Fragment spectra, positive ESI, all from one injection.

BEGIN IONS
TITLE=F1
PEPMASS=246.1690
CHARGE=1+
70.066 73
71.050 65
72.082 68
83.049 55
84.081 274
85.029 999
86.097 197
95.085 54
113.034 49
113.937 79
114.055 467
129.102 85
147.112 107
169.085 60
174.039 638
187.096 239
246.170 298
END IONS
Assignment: Composition C12H24NO4+; not identified further. Class: Fatty Acyls. Eluted at 118 s.
Peak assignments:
- 246.170: C12H24NO4+ precursor
- 187.096: C9H15O4+ (C3H9N lost)
- 169.085: C9H13O3+ (C3H11NO lost)
- 114.055: C5H8NO2+
- 95.085: C7H11+
- 86.097: C5H12N+
- 85.029: C4H5O2+
- 84.081: C5H10N+
- 83.049: C5H7O+
- 72.082: C4H10N+
- 71.050: C4H7O+
- 70.066: C4H8N+

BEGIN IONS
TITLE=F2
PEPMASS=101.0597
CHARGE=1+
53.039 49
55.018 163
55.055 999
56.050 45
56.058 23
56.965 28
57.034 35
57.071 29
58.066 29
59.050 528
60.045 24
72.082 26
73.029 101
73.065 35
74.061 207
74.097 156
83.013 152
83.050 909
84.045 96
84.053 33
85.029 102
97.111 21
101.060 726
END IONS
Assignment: C5H9O2+; most likely C5H8O2 as [M+H]+. No structure assigned. Eluted at 120 s.
Peak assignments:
- 101.060: C5H9O2+ precursor
- 85.029: C4H5O2+ (CH4 lost)
- 83.050: C5H7O+ (H2O lost)
- 73.029: C3H5O2+ (C2H4 lost)
- 59.050: C3H7O+ (C2H2O lost)
- 55.055: C4H7+ (CH2O2 lost)
- 55.018: C3H3O+ (C2H6O lost)
- 53.039: C4H5+ (CH4O2 lost)
Ranked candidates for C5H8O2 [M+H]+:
- Acetylacetone, CC(=O)CC(C)=O (18%)
- 4-Oxopentanal, CC(=O)CCC=O (10%)
- Glutaraldehyde, O=CCCCC=O (9%)
- other (63%)

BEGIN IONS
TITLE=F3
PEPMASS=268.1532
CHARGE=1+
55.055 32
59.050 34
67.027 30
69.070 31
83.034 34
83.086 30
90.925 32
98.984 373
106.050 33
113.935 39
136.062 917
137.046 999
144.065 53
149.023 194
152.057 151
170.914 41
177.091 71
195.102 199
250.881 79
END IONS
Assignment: Unassigned. Eluted at 122 s.

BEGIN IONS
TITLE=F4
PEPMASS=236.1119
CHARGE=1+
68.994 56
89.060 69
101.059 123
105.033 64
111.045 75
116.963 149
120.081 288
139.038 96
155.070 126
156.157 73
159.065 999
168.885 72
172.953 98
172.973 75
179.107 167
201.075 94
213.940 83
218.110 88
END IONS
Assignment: Composition C9H18NO6+; not identified further. Eluted at 124 s.
Peak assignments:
- 201.075: C9H13O5+ (H2O + NH3 lost)
- 159.065: C7H11O4+ (C2H7NO2 lost)
- 155.070: C8H11O3+ (CH7NO3 lost)
- 139.038: C7H7O3+ (C2H11NO3 lost)
- 111.045: C6H7O2+
- 105.033: C7H5O+
- 101.059: C5H9O2+
- 89.060: C4H9O2+

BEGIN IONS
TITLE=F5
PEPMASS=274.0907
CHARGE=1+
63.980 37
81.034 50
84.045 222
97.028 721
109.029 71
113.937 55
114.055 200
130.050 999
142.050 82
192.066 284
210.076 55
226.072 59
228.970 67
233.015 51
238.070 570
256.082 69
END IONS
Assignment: Composition C11H16NO7+; not identified further. Class: Carboxylic acids and derivatives. Eluted at 124 s.
Peak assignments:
- 256.082: C11H14NO6+ (H2O lost)
- 238.070: C11H12NO5+ (2 H2O lost)
- 210.076: C10H12NO4+ (CH2O2 + H2O lost)
- 192.066: C10H10NO3+ (CH6O4 lost)
- 142.050: C6H8NO3+
- 130.050: C5H8NO3+
- 114.055: C5H8NO2+
- 109.029: C6H5O2+
- 97.028: C5H5O2+
- 84.045: C4H6NO+
- 81.034: C5H5O+
Ranked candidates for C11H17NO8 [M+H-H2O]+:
- N-Fructosyl pyroglutamate, O=C(O)C1CCC(=O)N1CC1(O)OC(CO)C(O)C1O (12%)
- O=C(O)C1CCC(=O)N1CC1(O)OCC(O)C(O)C1O (7%)
- O=C(CN1C(=O)CCC1C(=O)O)C(O)C(O)C(O)CO (4%)
- other (77%)

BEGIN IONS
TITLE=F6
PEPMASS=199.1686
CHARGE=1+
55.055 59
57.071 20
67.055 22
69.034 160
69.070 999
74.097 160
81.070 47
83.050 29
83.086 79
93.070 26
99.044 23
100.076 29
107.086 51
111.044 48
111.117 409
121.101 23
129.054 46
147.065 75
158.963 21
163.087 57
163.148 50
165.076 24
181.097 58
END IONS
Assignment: Composition C12H23O2+; not identified further. Eluted at 126 s.
Peak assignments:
- 163.148: C12H19+ (2 H2O lost)
- 111.117: C8H15+ (C4H8O2 lost)
- 107.086: C8H11+ (C4H12O2 lost)
- 83.086: C6H11+
- 81.070: C6H9+
- 69.070: C5H9+
- 69.034: C4H5O+
- 55.055: C4H7+

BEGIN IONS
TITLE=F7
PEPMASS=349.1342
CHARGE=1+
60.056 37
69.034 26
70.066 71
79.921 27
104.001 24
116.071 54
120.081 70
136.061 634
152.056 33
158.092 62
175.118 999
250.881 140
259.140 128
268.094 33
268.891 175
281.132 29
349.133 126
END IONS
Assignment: C12H21N4O8+; most likely C12H20N4O8 as [M+H]+. No structure assigned. Class: Carboxylic acids and derivatives. Eluted at 127 s.
Peak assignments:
- 349.133: C12H21N4O8+ precursor
- 259.140: C10H19N4O4+ (C2H2O4 lost)
- 175.118: C6H15N4O2+
- 158.092: C6H12N3O2+
- 120.081: C8H10N+
- 116.071: C5H10NO2+
- 70.066: C4H8N+
Ranked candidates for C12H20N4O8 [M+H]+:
- NC(N)=NCCCC(N)C(=O)OC(=O)CC(O)(CC(=O)O)C(=O)O (9%)
- NC(N)=NCCCC(N)C(=O)OC(CC(=O)O)(CC(=O)O)C(=O)O (6%)
- N2-(2-Carboxymethyl-2-hydroxysuccinoyl)arginine, COC(=O)C(O)(CC(=O)O)C(=O)NC(CCCNC(=N)N)C(=O)O (5%)
- other (80%)

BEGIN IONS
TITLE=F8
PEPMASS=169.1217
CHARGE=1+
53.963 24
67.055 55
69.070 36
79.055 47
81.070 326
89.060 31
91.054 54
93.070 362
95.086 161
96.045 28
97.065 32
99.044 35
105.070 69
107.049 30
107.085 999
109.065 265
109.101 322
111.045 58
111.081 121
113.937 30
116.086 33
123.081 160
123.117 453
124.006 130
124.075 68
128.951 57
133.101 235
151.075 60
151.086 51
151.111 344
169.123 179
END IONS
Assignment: C10H17O2+; most likely C10H16O2 as [M+H]+. No structure assigned. Eluted at 128 s.
Peak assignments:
- 169.123: C10H17O2+ precursor
- 151.111: C10H15O+ (H2O lost)
- 133.101: C10H13+ (2 H2O lost)
- 123.117: C9H15+ (CH2O2 lost)
- 123.081: C8H11O+ (C2H6O lost)
- 111.081: C7H11O+ (C3H6O lost)
- 111.045: C6H7O2+ (C4H10 lost)
- 109.101: C8H13+ (C2H4O2 lost)
- 109.065: C7H9O+ (C3H8O lost)
- 107.085: C8H11+ (C2H6O2 lost)
- 105.070: C8H9+ (C2H8O2 lost)
- 95.086: C7H11+ (C3H6O2 lost)
- 93.070: C7H9+ (C3H8O2 lost)
- 91.054: C7H7+ (C3H10O2 lost)
- 81.070: C6H9+ (C4H8O2 lost)
- 79.055: C6H7+ (C4H10O2 lost)
- 67.055: C5H7+

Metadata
Organisms in the study include: Bacteria, Fungi
Acquired on: Q Exactive Plus
This injection: setting: high humidity chamber (94% relative humidity); material: building material coupon swab
Title: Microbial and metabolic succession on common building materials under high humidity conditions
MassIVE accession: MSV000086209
